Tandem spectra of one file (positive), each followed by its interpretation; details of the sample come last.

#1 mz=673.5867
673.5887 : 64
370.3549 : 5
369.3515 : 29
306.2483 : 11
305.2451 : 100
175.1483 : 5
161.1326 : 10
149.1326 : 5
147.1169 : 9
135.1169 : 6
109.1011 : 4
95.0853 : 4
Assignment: C45H78NaO2+; most likely C45H78O2 as [M+Na]+. No structure assigned. Likely class: Steroids and steroid derivatives. Estimated probability 0.97. Elutes at 28.7 min.
Assigned peaks: 95.0853: C7H11+ | 109.1011: C8H13+ | 135.1169: C10H15+ | 147.1169: C11H15+ | 149.1326: C11H17+ | 161.1326: C12H17+ | 175.1483: C13H19+ | 305.2451: C18H34NaO2+ | 369.3515: C27H45+ | 673.5887: precursor

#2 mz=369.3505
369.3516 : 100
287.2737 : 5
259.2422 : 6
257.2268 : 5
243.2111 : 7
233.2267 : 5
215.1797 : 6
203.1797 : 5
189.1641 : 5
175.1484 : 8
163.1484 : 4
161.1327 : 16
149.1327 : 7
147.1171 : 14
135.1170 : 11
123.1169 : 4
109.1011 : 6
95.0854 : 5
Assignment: Ion formula C27H45+; adduct and structure open. Likely class: Steroids and steroid derivatives. Estimated probability 1.00. Elutes at 29.3 min.
Assigned peaks: 95.0854: C7H11+ | 109.1011: C8H13+ | 123.1169: C9H15+ | 135.1170: C10H15+ | 147.1171: C11H15+ | 149.1327: C11H17+ | 161.1327: C12H17+ | 163.1484: C12H19+ | 175.1484: C13H19+ (C14H26 lost) | 189.1641: C14H21+ (C13H24 lost) | 203.1797: C15H23+ (C12H22 lost) | 215.1797: C16H23+ (C11H22 lost) | 233.2267: C17H29+ (C10H16 lost) | 243.2111: C18H27+ (C9H18 lost) | 257.2268: C19H29+ (C8H16 lost) | 259.2422: C19H31+ (C8H14 lost) | 287.2737: C21H35+ (C6H10 lost) | 369.3516: precursor

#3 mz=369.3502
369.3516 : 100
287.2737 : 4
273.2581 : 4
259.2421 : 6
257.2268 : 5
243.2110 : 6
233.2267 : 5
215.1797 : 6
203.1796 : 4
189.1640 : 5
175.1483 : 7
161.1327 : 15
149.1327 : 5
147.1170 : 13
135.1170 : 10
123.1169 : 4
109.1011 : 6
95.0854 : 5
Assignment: Ion formula C27H45+; adduct and structure open. Likely class: Steroids and steroid derivatives. Estimated probability 1.00. Elutes at 29.0 min.
Assigned peaks: 95.0854: C7H11+ | 109.1011: C8H13+ | 123.1169: C9H15+ | 135.1170: C10H15+ | 147.1170: C11H15+ | 149.1327: C11H17+ | 161.1327: C12H17+ | 175.1483: C13H19+ (C14H26 lost) | 189.1640: C14H21+ (C13H24 lost) | 203.1796: C15H23+ (C12H22 lost) | 215.1797: C16H23+ (C11H22 lost) | 233.2267: C17H29+ (C10H16 lost) | 243.2110: C18H27+ (C9H18 lost) | 257.2268: C19H29+ (C8H16 lost) | 259.2421: C19H31+ (C8H14 lost) | 273.2581: C20H33+ (C7H12 lost) | 287.2737: C21H35+ (C6H10 lost) | 369.3516: precursor

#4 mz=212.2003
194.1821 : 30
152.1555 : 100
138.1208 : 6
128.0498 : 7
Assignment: Ion formula C13H26NO+; adduct and structure open. Estimated probability 0.91. Elutes at 31.9 min.

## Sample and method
Organism or sample type: Homo sapiens
Instrument: LTQ Velos ETD
Material: blood plasma
Method: LC-MS/MS lipidomics positive mode
Clinical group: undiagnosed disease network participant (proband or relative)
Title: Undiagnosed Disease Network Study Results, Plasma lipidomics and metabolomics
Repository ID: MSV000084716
